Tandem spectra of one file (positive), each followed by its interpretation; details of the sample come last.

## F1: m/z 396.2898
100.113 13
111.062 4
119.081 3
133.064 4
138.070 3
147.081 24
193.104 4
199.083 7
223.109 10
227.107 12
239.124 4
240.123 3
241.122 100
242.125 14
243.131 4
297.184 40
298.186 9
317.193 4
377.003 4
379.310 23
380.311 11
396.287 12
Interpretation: The ion is C26H38NO2+. Confidence 0.93. RT = 5.1 min.
Fragment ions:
m/z 100.113 C6H14N+
m/z 147.081 C10H11O+
m/z 227.107 C15H15O2+ (loss of C11H23N)
m/z 241.122 C16H17O2+ (loss of C10H21N)
m/z 297.184 C20H25O2+ (loss of C6H13N)
m/z 396.287 precursor

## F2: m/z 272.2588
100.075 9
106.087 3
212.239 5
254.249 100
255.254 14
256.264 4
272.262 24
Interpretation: C16H34NO2+; most likely C16H33NO2 as [M+H]+. No structure assigned. Confidence 0.79. RT = 5.1 min.
Structure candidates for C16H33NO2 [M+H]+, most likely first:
CCCCCCCCCCCCN1CCOC(O)C1 (in silico) 11%
none of these 89%
Fragment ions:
m/z 100.075 C5H10NO+ (loss of C11H24O)
m/z 254.249 C16H32NO+ (loss of H2O)

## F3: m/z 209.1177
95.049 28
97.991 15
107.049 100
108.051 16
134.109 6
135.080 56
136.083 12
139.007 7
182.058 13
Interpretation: C12H17O3+; most likely C12H16O3 as [M+H]+. No structure assigned. Confidence 0.95. RT = 4.4 min.
Fragment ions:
m/z 95.049 C6H7O+ (loss of C6H10O2)
m/z 107.049 C7H7O+ (loss of C5H10O2)
m/z 135.080 C9H11O+ (loss of C3H6O2)

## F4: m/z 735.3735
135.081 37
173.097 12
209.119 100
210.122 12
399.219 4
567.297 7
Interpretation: C42H55O11+; most likely C42H54O11 as [M+H]+. No structure assigned. Confidence 0.96. RT = 5.2 min.
Structure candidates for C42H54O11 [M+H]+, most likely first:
CC(C)(c1ccc(OCC(O)CO)cc1)c1ccc(OCC(O)COCC(O)COc2ccc(C(C)(C)c3ccc(OCC(O)CO)cc3)cc2)cc1 (in silico) 20%
CC(C)(c1ccc(OCC(O)CO)cc1)c1ccc(OCC(O)COC(CO)COc2ccc(C(C)(C)c3ccc(OCC(O)CO)cc3)cc2)cc1 12%
none of these 68%
Fragment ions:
m/z 135.081 C9H11O+
m/z 173.097 C12H13O+
m/z 209.119 C12H17O3+
m/z 567.297 C33H43O8+ (loss of C9H12O3)

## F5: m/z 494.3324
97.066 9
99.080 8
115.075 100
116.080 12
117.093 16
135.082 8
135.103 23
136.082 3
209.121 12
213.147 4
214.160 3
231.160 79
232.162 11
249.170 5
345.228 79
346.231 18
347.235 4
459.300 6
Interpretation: The ion is C24H48NO9+. Likely class: Fatty Acyls. Confidence 0.99. RT = 4.5 min.
Fragment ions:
m/z 99.080 C6H11O+
m/z 115.075 C6H11O2+
m/z 135.082 C9H11O+
m/z 213.147 C12H21O3+
m/z 231.160 C12H23O4+
m/z 249.170 C12H25O5+
m/z 345.228 C18H33O6+ (loss of C6H15NO3)

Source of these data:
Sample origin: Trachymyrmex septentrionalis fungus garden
MS platform: maXis
Material: fungus garden
Extract: dichloromethane-methanol 2:1
Method: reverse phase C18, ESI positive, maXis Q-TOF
Latitude and longitude as deposited: 33.01 N, 81.90 W
Project: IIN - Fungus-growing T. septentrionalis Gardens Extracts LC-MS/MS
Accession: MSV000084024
